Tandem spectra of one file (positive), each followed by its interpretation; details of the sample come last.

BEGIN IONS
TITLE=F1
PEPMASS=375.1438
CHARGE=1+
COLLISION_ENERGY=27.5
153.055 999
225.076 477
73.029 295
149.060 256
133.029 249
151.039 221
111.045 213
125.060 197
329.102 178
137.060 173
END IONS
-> Formula C20H22O7 ([M+H]+), rings plus double bonds: 10. No structure assigned.
Peaks:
  73.029 C3H5O2+
  111.045 C6H7O2+
  125.060 C7H9O2+
  133.029 C8H5O2+
  137.060 C8H9O2+
  149.060 C9H9O2+
  151.039 C8H7O3+
  153.055 C8H9O3+
  225.076 C11H13O5+
  329.102 C18H17O6+ (loss of C2H6O)

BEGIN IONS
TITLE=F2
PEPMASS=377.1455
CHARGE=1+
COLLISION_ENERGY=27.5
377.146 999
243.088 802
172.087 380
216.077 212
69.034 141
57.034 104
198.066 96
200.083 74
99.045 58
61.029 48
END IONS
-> Riboflavin, C17H20N4O6, [M+H]+, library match (level 2). SMILES Cc1cc2nc3c(=O)[nH]c(=O)nc-3n(CC(O)C(O)C(O)CO)c2cc1C.
Peaks:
  57.034 C3H5O+
  61.029 C2H5O2+
  69.034 C4H5O+
  99.045 C5H7O2+
  172.087 C10H10N3+
  198.066 C11H8N3O+
  200.083 C11H10N3O+
  216.077 C11H10N3O2+
  243.088 C12H11N4O2+ (piece *n1c2nc(=O)[nH]c(=O)c-2nc2cc(C)c(C)cc21)
  377.146 C17H21N4O6+ (precursor)

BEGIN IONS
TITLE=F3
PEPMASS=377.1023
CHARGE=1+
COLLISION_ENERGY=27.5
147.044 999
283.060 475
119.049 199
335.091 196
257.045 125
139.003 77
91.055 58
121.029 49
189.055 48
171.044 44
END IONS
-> Likely formula C22H16O6 ([M+H]+, ion C22H17O6+).
Structure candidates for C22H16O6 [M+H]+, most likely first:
  0.12 O=C1CC(c2ccc(O)cc2)c2c(cc(C=Cc3ccc(O)cc3)oc2=O)O1 (in silico)
  0.88 none of these
Peaks:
  91.055 C7H7+
  119.049 C8H7O+
  121.029 C7H5O2+
  147.044 C9H7O2+
  171.044 C11H7O2+
  189.055 C11H9O3+
  257.045 C14H9O5+
  283.060 C16H11O5+ (loss of C6H6O)
  335.091 C20H15O5+ (loss of C2H2O)

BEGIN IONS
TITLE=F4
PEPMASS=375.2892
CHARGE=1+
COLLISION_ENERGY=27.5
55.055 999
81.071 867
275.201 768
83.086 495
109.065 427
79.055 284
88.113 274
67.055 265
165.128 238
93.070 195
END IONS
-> The ion is C24H39O3+.
Peaks:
  55.055 C4H7+
  67.055 C5H7+
  79.055 C6H7+
  81.071 C6H9+
  83.086 C6H11+
  93.070 C7H9+
  109.065 C7H9O+
  165.128 C11H17O+
  275.201 C18H27O2+

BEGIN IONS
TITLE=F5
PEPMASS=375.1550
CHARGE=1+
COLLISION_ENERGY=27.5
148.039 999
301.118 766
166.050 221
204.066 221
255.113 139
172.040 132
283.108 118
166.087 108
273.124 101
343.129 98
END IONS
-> Likely formula C19H22N2O6 ([M+H]+, ion C19H23N2O6+).
Peaks:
  148.039 C8H6NO2+
  166.050 C8H8NO3+
  166.087 C9H12NO2+
  172.040 C10H6NO2+
  204.066 C11H10NO3+
  255.113 C15H15N2O2+
  273.124 C15H17N2O3+
  283.108 C16H15N2O3+ (loss of C3H8O3)
  301.118 C16H17N2O4+ (loss of C3H6O2)
  343.129 C18H19N2O5+ (loss of CH4O)

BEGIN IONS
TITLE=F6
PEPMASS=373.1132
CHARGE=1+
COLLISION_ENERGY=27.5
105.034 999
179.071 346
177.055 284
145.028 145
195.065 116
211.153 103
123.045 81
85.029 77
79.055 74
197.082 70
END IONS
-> Likely formula C16H20O10 ([M+H]+, ion C16H21O10+). Class: Organooxygen compounds.
Structure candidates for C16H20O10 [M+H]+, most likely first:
  0.13 O=C(OCC(O)COC1OC(C(=O)O)C(O)C(O)C1O)c1ccccc1
  0.03 O=C(OCC(CO)OC1OC(C(=O)O)C(O)C(O)C1O)c1ccccc1 (in silico)
  0.84 none of these
Peaks:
  79.055 C6H7+
  85.029 C4H5O2+
  105.034 C7H5O+
  123.045 C7H7O2+
  145.028 C9H5O2+
  177.055 C10H9O3+
  179.071 C10H11O3+
  195.065 C10H11O4+
  197.082 C10H13O4+

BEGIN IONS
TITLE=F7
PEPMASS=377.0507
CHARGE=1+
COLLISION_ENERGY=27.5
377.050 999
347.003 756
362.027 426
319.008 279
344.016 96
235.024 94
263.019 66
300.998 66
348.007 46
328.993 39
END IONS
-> Tentative composition C17H13O10+.
Peaks:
  235.024 C11H7O6+
  263.019 C12H7O7+
  362.027 C16H10O10+•
  377.050 C17H13O10+ (precursor)

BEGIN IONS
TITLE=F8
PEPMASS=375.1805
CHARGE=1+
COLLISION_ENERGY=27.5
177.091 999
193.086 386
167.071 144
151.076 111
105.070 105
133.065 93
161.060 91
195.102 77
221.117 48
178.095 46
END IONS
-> The ion is C21H27O6+.
Peaks:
  105.070 C8H9+
  133.065 C9H9O+
  151.076 C9H11O2+
  161.060 C10H9O2+
  167.071 C9H11O3+
  177.091 C11H13O2+
  193.086 C11H13O3+
  195.102 C11H15O3+
  221.117 C13H17O3+

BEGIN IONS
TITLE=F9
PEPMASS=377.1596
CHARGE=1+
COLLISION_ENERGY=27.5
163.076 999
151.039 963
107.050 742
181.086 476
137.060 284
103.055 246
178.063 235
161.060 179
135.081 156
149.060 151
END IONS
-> The ion is C20H25O7+.
Peaks:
  103.055 C8H7+
  107.050 C7H7O+
  135.081 C9H11O+
  137.060 C8H9O2+
  149.060 C9H9O2+
  151.039 C8H7O3+
  161.060 C10H9O2+
  163.076 C10H11O2+
  178.063 C10H10O3+•
  181.086 C10H13O3+

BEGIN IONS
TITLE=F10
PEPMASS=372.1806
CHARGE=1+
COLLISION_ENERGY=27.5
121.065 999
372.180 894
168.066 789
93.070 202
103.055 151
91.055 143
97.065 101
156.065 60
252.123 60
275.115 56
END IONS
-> Likely formula C21H25NO5 ([M+H]+, ion C21H26NO5+).
Peaks:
  91.055 C7H7+
  93.070 C7H9+
  97.065 C6H9O+
  103.055 C8H7+
  121.065 C8H9O+
  156.065 C7H10NO3+
  168.066 C8H10NO3+
  252.123 C13H18NO4+
  372.180 C21H26NO5+ (precursor)

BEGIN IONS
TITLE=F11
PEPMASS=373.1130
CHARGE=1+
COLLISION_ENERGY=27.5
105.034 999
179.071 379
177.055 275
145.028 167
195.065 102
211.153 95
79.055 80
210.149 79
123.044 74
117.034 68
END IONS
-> Likely formula C16H20O10 ([M+H]+, ion C16H21O10+). Class: Organooxygen compounds.
Structure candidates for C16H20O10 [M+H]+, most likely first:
  0.12 O=C(OCC(O)COC1OC(C(=O)O)C(O)C(O)C1O)c1ccccc1
  0.03 O=C(OCC(CO)OC1OC(C(=O)O)C(O)C(O)C1O)c1ccccc1 (in silico)
  0.85 none of these
Peaks:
  79.055 C6H7+
  105.034 C7H5O+
  117.034 C8H5O+
  123.044 C7H7O2+
  145.028 C9H5O2+
  177.055 C10H9O3+
  179.071 C10H11O3+
  195.065 C10H11O4+

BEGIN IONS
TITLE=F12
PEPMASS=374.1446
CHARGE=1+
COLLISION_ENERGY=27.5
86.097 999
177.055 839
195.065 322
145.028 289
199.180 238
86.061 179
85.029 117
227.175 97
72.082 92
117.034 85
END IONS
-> The ion is C16H24NO9+.
Peaks:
  85.029 C4H5O2+
  117.034 C8H5O+
  145.028 C9H5O2+
  177.055 C10H9O3+
  195.065 C10H11O4+

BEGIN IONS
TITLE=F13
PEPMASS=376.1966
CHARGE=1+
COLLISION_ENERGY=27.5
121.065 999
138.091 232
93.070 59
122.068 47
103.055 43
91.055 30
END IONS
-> Level 4: C17H30NO8+.
Peaks:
  93.070 C7H9+
  103.055 C8H7+
  121.065 C8H9O+

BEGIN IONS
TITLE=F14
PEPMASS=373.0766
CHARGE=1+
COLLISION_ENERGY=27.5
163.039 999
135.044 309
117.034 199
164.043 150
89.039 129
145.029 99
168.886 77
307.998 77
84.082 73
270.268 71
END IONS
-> Likely formula C15H16O11 ([M+H]+, ion C15H17O11+).
Structure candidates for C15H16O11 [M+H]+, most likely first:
  0.48 2-O-caffeoylglucaric acid, O=C(C=Cc1ccc(O)c(O)c1)OC(C(=O)O)C(O)C(O)C(O)C(=O)O
  0.08 2-caffeoylaltraric acid, O=C(O)C(O)C(O)C(O)C(O)(C(=O)O)C(=O)C=Cc1ccc(O)c(O)c1
  0.04 O=C(C=Cc1ccc(O)c(O)c1)OC(=O)C(O)C(O)C(O)C(O)C(=O)O
  0.40 none of these
Peaks:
  89.039 C7H5+
  117.034 C8H5O+
  135.044 C8H7O2+
  145.029 C9H5O2+
  163.039 C9H7O3+

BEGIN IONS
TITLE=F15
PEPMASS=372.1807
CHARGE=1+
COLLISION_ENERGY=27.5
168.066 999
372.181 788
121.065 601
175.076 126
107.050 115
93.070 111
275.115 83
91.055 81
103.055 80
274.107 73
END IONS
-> Likely formula C21H25NO5 ([M+H]+, ion C21H26NO5+).
Peaks:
  91.055 C7H7+
  93.070 C7H9+
  103.055 C8H7+
  107.050 C7H7O+
  121.065 C8H9O+
  168.066 C8H10NO3+
  175.076 C11H11O2+
  274.107 C15H16NO4+ (loss of C6H10O)
  372.181 C21H26NO5+ (precursor)

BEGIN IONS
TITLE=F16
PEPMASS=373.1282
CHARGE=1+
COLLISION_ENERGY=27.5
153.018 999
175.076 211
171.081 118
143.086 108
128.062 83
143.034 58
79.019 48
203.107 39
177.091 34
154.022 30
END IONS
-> Tentative composition C20H21O7+.
Peaks:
  79.019 C5H3O+
  143.034 C6H7O4+
  143.086 C11H11+
  153.018 C7H5O4+
  171.081 C12H11O+
  175.076 C11H11O2+

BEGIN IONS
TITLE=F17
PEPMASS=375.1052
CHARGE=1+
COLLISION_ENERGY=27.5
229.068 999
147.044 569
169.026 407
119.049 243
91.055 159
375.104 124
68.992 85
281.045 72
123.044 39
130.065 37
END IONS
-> Likely formula C17H20O8 ([M+Na]+, ion C17H20NaO8+).
Peaks:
  91.055 C7H7+
  119.049 C8H7O+
  147.044 C9H7O2+
  169.026 C9H6NaO2+
  229.068 C8H14NaO6+
  375.104 C17H20NaO8+ (precursor)

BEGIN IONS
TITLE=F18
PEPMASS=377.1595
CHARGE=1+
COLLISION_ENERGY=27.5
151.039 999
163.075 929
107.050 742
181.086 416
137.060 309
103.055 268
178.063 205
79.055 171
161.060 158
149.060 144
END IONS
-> The ion is C20H25O7+.
Peaks:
  79.055 C6H7+
  103.055 C8H7+
  107.050 C7H7O+
  137.060 C8H9O2+
  149.060 C9H9O2+
  151.039 C8H7O3+
  161.060 C10H9O2+
  163.075 C10H11O2+
  178.063 C10H10O3+•
  181.086 C10H13O3+

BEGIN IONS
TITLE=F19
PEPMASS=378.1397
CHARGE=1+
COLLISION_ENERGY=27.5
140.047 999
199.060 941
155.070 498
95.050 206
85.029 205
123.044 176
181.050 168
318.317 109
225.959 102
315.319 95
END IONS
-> Glucosyringic acid, COc1cc(C(=O)O)cc(OC)c1OC1OC(CO)C(O)C(O)C1O or a close isomer (C15H20O10, [M+NH4]+). Class: Tannins.
Structure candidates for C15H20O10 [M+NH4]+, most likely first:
  0.39 Glucosyringic acid, COc1cc(C(=O)O)cc(OC)c1OC1OC(CO)C(O)C(O)C1O
  0.12 Benzoic acid + 1O, 2MeO, O-Hex, COc1cc(C(=O)OC2OC(CO)C(O)C(O)C2O)cc(OC)c1O
  0.49 none of these
Peaks:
  85.029 C4H5O2+
  95.050 C6H7O+
  123.044 C7H7O2+
  140.047 C7H8O3+•
  155.070 C8H11O3+
  181.050 C9H9O4+
  199.060 C9H11O5+

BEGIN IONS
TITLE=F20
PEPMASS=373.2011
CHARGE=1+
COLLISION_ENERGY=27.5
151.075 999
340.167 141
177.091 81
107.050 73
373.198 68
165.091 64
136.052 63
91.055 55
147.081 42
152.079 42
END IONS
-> The ion is C22H29O5+.
Peaks:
  91.055 C7H7+
  107.050 C7H7O+
  147.081 C10H11O+
  151.075 C9H11O2+
  165.091 C10H13O2+
  177.091 C11H13O2+
  340.167 C21H24O4+•
  373.198 C22H29O5+ (precursor)

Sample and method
Study organism: Persicaria chinensis
Mass spectrometer: Q Exactive
Data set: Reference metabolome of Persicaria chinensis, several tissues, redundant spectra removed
